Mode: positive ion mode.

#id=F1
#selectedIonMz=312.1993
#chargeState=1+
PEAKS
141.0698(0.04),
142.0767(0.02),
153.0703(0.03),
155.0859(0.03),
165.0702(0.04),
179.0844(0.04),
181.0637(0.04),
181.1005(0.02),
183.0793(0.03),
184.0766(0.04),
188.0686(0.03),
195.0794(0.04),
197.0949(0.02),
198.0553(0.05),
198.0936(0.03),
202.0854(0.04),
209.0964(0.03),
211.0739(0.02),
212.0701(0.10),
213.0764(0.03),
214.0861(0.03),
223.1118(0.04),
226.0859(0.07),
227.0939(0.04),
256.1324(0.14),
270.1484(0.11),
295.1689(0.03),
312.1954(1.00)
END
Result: The ion is C20H26NO2+. Estimated probability 0.91. RT 9.9 min.

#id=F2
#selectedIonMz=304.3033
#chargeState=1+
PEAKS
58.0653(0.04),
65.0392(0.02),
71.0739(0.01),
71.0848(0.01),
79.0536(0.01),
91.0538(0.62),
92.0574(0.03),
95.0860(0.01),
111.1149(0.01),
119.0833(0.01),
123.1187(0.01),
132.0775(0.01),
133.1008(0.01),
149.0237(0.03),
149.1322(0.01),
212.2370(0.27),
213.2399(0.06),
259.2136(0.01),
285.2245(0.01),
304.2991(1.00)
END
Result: Benzododecinium, CCCCCCCCCCCC[N+](C)(C)Cc1ccccc1 or a close isomer (C21H38N, [M]+). Likely class: Benzene and substituted derivatives. Estimated probability 0.94. RT 10.0 min.
Chance of each structure for C21H38N [M]+: 94% Benzododecinium, CCCCCCCCCCCC[N+](C)(C)Cc1ccccc1; 6% none of these

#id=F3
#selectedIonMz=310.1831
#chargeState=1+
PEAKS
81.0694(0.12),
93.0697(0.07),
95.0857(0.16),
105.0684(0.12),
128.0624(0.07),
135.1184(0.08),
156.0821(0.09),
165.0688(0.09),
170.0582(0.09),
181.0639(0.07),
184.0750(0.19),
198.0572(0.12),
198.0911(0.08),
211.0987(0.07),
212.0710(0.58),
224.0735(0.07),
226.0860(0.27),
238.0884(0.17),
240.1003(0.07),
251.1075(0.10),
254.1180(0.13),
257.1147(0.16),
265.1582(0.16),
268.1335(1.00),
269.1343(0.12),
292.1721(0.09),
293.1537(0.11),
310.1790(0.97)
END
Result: Peaks explained: 268.1335 C17H18NO2+, 226.0860 C14H12NO2+, 212.0710 C13H10NO2+, 184.0750 C12H10NO+. The ion is C20H24NO2+. Estimated probability 0.90. RT 9.6 min.

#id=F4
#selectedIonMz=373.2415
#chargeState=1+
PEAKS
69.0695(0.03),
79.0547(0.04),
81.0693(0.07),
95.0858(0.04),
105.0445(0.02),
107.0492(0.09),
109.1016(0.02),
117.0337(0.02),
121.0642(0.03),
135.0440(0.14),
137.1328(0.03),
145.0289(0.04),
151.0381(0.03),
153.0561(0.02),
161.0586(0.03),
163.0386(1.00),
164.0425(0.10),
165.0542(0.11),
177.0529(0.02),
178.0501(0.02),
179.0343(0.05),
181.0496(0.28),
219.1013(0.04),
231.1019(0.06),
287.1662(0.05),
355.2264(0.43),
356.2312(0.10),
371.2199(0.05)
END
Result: Fragment formulas: 355.2264 C23H31O3+, 181.0496 C9H9O4+, 163.0386 C9H7O3+. C23H33O4+; most likely C23H32O4 as [M+H]+. No structure assigned. Likely class: Prenol lipids. Estimated probability 0.94. RT 9.9 min.

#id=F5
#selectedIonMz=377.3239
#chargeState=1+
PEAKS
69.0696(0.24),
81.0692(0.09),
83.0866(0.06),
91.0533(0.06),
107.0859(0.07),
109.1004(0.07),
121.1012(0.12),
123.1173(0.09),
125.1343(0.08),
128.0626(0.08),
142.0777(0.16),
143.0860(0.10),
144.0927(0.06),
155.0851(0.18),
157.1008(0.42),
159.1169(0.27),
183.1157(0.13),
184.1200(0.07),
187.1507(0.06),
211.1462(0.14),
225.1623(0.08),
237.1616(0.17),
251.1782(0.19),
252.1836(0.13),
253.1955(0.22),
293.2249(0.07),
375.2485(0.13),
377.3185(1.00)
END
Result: The ion is C28H41+. Likely class: Steroids and steroid derivatives. Estimated probability 0.94. RT 9.8 min.
Chance of each structure for C28H44O2 [M+H-2H2O]+: 7% 5,6-Epoxyergosterol, CC(C)C(C)C=CC(C)C1CCC2C3=CC4OC45CC(O)CCC5(C)C3CCC21C; 4% 1alpha-hydroxyvitamin D2, C=C1C(=CC=C2CCCC3(C)C2CCC3C(C)C=CC(C)C(C)C)CC(O)CC1O; 4% CC(C)C(C)C=CC(C)C1CCC2C3=CC=C4CC(O)CC(O)C4(C)C3CCC21C; 85% none of these

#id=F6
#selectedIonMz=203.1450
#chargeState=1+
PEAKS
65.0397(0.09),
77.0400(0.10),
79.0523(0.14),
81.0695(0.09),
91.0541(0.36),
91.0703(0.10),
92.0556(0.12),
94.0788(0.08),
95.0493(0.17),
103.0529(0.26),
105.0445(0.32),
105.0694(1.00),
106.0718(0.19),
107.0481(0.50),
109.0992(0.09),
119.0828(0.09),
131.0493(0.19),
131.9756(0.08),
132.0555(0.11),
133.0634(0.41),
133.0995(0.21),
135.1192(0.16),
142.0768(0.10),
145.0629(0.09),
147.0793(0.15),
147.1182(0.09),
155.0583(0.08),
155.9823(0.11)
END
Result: Fragments: 107.0481 C7H7O+, 105.0694 C8H9+, 91.0541 C7H7+. The ion is C14H19O+. Estimated probability 1.00. RT 10.0 min.
Chance of each structure for C14H18O [M+H]+: 24% Jasminaldehyde, CCCCCC(C=O)=Cc1ccccc1; 9% Chamaecynone, C#CC1CCC2(C)C=CC(=O)C(C)C2C1; 9% Anisoxide, CC=Cc1ccc2c(c1)C(C)C(C)(C)O2; 58% none of these

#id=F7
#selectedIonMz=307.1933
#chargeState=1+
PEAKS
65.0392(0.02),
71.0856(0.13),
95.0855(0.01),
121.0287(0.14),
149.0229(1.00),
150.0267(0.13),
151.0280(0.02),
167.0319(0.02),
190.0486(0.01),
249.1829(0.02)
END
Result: C18H27O4+; most likely C18H26O4 as [M+H]+. No structure assigned. Likely class: Benzene and substituted derivatives. Estimated probability 1.00. RT 9.8 min.
Chance of each structure for C18H26O4 [M+H]+: 29% Dipentyl phthalate, CCCCCOC(=O)c1ccccc1C(=O)OCCCCC; 71% none of these

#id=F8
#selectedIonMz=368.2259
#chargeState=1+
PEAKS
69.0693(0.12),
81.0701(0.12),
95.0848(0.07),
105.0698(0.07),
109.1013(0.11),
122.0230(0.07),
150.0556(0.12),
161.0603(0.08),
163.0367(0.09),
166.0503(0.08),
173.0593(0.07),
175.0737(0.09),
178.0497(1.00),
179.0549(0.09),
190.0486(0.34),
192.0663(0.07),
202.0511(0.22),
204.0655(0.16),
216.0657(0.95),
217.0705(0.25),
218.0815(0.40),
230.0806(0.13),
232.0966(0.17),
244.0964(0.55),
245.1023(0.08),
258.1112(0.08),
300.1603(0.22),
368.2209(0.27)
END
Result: Main product ions: 244.0964 C14H14NO3+, 218.0815 C12H12NO3+, 216.0657 C12H10NO3+, 178.0497 C9H8NO3+. The ion is C23H30NO3+. Likely class: Isoindoles and derivatives. Estimated probability 0.93. RT 9.8 min.

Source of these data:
Sample origin: Stachybotrys
Instrument: Xevo G2 Q-Tof
Dataset: Stachybotrys at
Accession: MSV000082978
